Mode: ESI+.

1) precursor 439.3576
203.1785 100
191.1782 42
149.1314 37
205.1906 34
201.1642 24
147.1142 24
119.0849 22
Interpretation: Fragments: 203.1785 C15H23+, 191.1782 C14H23+. The ion is C30H47O2+. Likely class: Prenol lipids. (p = 0.99). RT = 9.0 min.
Possible structures for C30H48O3 [M+H-H2O]+ (probability): Dulcioic acid, CC1C(C(=O)O)CCC2(C)CCC3(C)C(=CCC4C5(C)CCC(O)C(C)(C)C5CCC43C)C12 16%; Ursolic acid (Malol), CC1CC(C(=O)O)C2CCC3(C)C(=CCC4C5(C)CCC(O)C(C)(C)C5CCC43C)C2C1C 16%; Maprounic acid b805169k075, CC1CCC2(C)CCC3(C)C(=CCC4C5(C)CCC(O)C(C)(C)C5CCC43C)C2C1C(=O)O 11%; Oleanolic Acid (Caryophyllin), CC1(C)CC(C(=O)O)C2CCC3(C)C(=CCC4C5(C)CCC(O)C(C)(C)C5CCC43C)C2C1 8%; Oleanolic acid, CC1(C)CCC2(C(=O)O)CCC3(C)C(=CCC4C5(C)CCC(O)C(C)(C)C5CCC43C)C2C1 6%; none of these 43%

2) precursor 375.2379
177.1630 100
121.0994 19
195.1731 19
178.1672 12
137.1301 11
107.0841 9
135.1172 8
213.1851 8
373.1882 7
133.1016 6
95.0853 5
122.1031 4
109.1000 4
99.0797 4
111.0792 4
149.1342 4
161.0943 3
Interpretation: Neutral losses: C6H12O6 (a hexose) to 195.1731. Neutral formula C19H34O7 ([M+H]+); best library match Linarionoside B, SMILES CC1=C(CCC(C)OC2OC(CO)C(O)C(O)C2O)C(C)(C)CC(O)C1. Isomers are not excluded. Class: Lipids and lipid-like molecules > Fatty Acyls. RT = 3.9 min

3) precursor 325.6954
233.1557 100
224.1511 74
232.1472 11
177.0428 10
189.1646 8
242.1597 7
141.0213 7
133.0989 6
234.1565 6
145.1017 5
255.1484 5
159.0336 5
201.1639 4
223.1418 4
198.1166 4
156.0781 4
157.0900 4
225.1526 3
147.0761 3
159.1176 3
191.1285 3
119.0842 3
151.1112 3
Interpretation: No annotation. RT = 6.2 min

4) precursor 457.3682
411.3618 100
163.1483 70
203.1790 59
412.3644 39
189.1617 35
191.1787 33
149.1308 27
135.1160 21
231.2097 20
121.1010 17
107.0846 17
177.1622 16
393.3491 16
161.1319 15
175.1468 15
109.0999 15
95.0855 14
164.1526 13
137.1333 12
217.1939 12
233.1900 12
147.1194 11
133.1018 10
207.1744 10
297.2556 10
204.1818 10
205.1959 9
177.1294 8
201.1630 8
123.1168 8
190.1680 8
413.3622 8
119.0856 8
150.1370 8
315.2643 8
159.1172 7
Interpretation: C30H49O3+; most likely C30H48O3 as [M+H]+. No structure assigned. Likely class: Prenol lipids. (p = 0.98). RT = 8.4 min.
Possible structures for C30H48O3 [M+H]+ (probability): Oleanolic acid, CC1(C)CCC2(C(=O)O)CCC3(C)C(=CCC4C5(C)CCC(O)C(C)(C)C5CCC43C)C2C1 14%; Ursolic acid, CC1CCC2(C(=O)O)CCC3(C)C(=CCC4C5(C)CCC(O)C(C)(C)C5CCC43C)C2C1C 6%; 28-oxoallobetulin, CC1(C)CCC23CCC4(C)C(CCC5C6(C)CCC(O)C(C)(C)C6CCC54C)C2C1OC3=O 4%; none of these 76%

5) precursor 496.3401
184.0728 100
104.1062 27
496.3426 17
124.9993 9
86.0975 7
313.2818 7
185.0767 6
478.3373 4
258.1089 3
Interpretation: Peaks explained: 184.0728 C5H15NO4P+, 124.9993 C2H6O4P+, 104.1062 C5H14NO+. LPC 16:0, C24H50NO7P, [M+H]+; lysophosphatidylcholine by its class-specific fragments. Branching and the place of the chain on the backbone are not determined. RT = 7.0 min

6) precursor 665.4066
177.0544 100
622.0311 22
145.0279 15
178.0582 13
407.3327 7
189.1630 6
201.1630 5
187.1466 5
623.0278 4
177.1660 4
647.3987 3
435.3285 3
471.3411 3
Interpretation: Peaks explained: 201.1630 C15H21+, 189.1630 C14H21+, 187.1466 C14H19+, 177.0544 C10H9O3+, 145.0279 C9H5O2+. C40H57O8+; most likely C40H56O8 as [M+H]+. No structure assigned. Likely class: Prenol lipids. (p = 0.95). RT = 7.4 min.
Possible structures for C40H56O8 [M+H]+ (probability): 3-O-trans-Feruloyleuscaphic acid, COc1cc(C=CC(=O)OC2C(O)CC3(C)C(CCC4(C)C3CC=C3C5C(C(=O)O)(CCC(C)C5(C)O)CCC34C)C2(C)C)ccc1O 6%; COc1cc(C=CC(=O)OCC2(C)C(O)CCC3(C)C2CCC2(C)C3CC=C3C4C(C(=O)O)(CCC(C)C4(C)O)CCC32C)ccc1O 4%; none of these 90%

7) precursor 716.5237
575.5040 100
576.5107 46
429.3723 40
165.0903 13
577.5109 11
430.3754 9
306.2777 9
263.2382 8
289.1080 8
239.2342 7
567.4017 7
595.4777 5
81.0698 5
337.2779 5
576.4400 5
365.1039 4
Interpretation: Peaks explained: 576.5107 C33H71NO4P+, 575.5040 C37H67O4+, 567.4017 C29H60O8P+, 429.3723 C29H49O2+, 306.2777 C20H36NO+, 165.0903 C10H13O2+. Level 3: PE 34:2 | C39H74NO8P | [M+H]+. RT = 9.4 min

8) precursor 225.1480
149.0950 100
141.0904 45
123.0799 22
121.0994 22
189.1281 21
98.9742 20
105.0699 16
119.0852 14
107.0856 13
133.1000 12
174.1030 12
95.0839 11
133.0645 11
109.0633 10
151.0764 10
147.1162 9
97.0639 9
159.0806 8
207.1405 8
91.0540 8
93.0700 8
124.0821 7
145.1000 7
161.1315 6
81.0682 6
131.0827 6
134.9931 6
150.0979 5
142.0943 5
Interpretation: Main product ions: 149.0950 C10H13O+, 141.0904 C8H13O2+, 123.0799 C8H11O+. C13H21O3+; most likely C13H20O3 as [M+H]+. No structure assigned. (p = 0.95). RT = 4.0 min

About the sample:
Source given for the study: food metagenome
Instrument: maXis
Study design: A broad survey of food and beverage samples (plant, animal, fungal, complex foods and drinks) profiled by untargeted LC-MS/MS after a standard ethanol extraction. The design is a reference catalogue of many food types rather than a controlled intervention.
Food category: food_source_plant
Material: Peach_raw
Method: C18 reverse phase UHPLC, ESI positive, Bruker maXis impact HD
Extract: ethanol-water (19:1)
Setting: solid material, frozen
Data set: GFOP - Food - Beverage - Data set 1
